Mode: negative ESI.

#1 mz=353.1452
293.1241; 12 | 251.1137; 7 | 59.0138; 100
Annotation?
Likely formula C12H22O8 ([M+CH3COO]-, ion C14H25O10-). Estimated probability 0.71. Energy setting: 27.5.
Assigned peaks: m/z 293.1241 C12H21O8-; m/z 251.1137 C10H19O7-; m/z 59.0138 C2H3O2-

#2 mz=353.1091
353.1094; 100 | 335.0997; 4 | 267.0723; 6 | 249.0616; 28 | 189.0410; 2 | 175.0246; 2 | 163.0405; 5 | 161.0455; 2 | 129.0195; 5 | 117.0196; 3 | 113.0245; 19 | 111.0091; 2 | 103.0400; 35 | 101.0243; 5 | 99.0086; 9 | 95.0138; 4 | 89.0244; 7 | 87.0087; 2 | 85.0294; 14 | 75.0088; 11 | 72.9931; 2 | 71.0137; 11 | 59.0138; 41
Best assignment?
The ion is C13H21O11-. Estimated probability 1.00. Energy setting: 27.5.
Assigned peaks: m/z 353.1094 C13H21O11- precursor; m/z 335.0997 C13H19O10-; m/z 267.0723 C9H15O9-; m/z 249.0616 C9H13O8-; m/z 189.0410 C7H9O6-; m/z 175.0246 C6H7O6-; m/z 163.0405 C9H7O3-; m/z 161.0455 C6H9O5-; m/z 129.0195 C5H5O4-; m/z 117.0196 C4H5O4-; m/z 113.0245 C5H5O3-; m/z 111.0091 C5H3O3-; m/z 103.0400 C4H7O3-; m/z 101.0243 C4H5O3-; m/z 99.0086 C4H3O3-; m/z 95.0138 C5H3O2-; m/z 89.0244 C3H5O3-; m/z 87.0087 C3H3O3-; m/z 85.0294 C4H5O2-; m/z 75.0088 C2H3O3-; m/z 72.9931 C2HO3-; m/z 71.0137 C3H3O2-; m/z 59.0138 C2H3O2-

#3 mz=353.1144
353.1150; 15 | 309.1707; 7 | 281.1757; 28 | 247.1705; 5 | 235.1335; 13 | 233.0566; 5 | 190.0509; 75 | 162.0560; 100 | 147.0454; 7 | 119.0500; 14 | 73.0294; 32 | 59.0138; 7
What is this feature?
The ion is C19H17N2O5-. Estimated probability 0.98. Energy setting: 27.5.
Assigned peaks: m/z 353.1150 C19H17N2O5- precursor; m/z 233.0566 C11H9N2O4-; m/z 190.0509 C10H8NO3-; m/z 162.0560 C9H8NO2-; m/z 147.0454 C9H7O2-; m/z 119.0500 C8H7O-; m/z 73.0294 C3H5O2-; m/z 59.0138 C2H3O2-

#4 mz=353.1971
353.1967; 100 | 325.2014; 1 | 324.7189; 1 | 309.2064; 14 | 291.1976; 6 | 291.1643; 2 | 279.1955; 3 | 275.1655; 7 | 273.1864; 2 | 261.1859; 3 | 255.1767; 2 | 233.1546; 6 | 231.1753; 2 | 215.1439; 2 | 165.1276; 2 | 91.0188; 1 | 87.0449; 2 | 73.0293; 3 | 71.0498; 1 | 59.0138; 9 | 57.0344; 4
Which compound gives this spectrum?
The ion is C19H29O6-. Estimated probability 0.99. Energy setting: 27.5.
Assigned peaks: m/z 353.1967 C19H29O6- precursor; m/z 325.2014 C18H29O5-; m/z 309.2064 C18H29O4-; m/z 291.1976 C18H27O3-; m/z 275.1655 C17H23O3-; m/z 273.1864 C18H25O2-; m/z 261.1859 C17H25O2-; m/z 255.1767 C18H23O-; m/z 233.1546 C15H21O2-; m/z 231.1753 C16H23O-; m/z 215.1439 C15H19O-; m/z 87.0449 C4H7O2-; m/z 73.0293 C3H5O2-; m/z 71.0498 C4H7O-; m/z 59.0138 C2H3O2-; m/z 57.0344 C3H5O-

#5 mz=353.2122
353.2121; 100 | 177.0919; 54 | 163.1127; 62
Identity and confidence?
Likely formula C23H30O3 ([M-H]-, ion C23H29O3-). Likely class: Benzene and substituted derivatives. Estimated probability 1.00. Energy setting: 27.5.
Assigned peaks: m/z 353.2121 C23H29O3- precursor; m/z 177.0919 C11H13O2-; m/z 163.1127 C11H15O-
Ranked candidates for C23H30O3 [M-H]-: Cc1cc(Cc2cc(C)cc(C(C)(C)C=O)c2O)c(O)c(C(C)(C)C)c1 (in silico), p=0.10; Cc1cc(C(C)(C)C)cc(Cc2cc(C(C)(C)C)cc(C=O)c2O)c1O, p=0.09; Cc1cc(Cc2cc(C=O)cc(C(C)(C)C)c2O)c(O)c(C(C)(C)C)c1 (in silico), p=0.04; bis(3-tert-butyl-2-hydroxy-5-methylphenyl)methanone, Cc1cc(C(=O)c2cc(C)cc(C(C)(C)C)c2O)c(O)c(C(C)(C)C)c1, p=0.03; not listed, p=0.74

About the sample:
Study organism: Oryza sativa
MS platform: Q Exactive
Data set: Reference metabolome of Oryza sativa, several tissues, redundant spectra removed
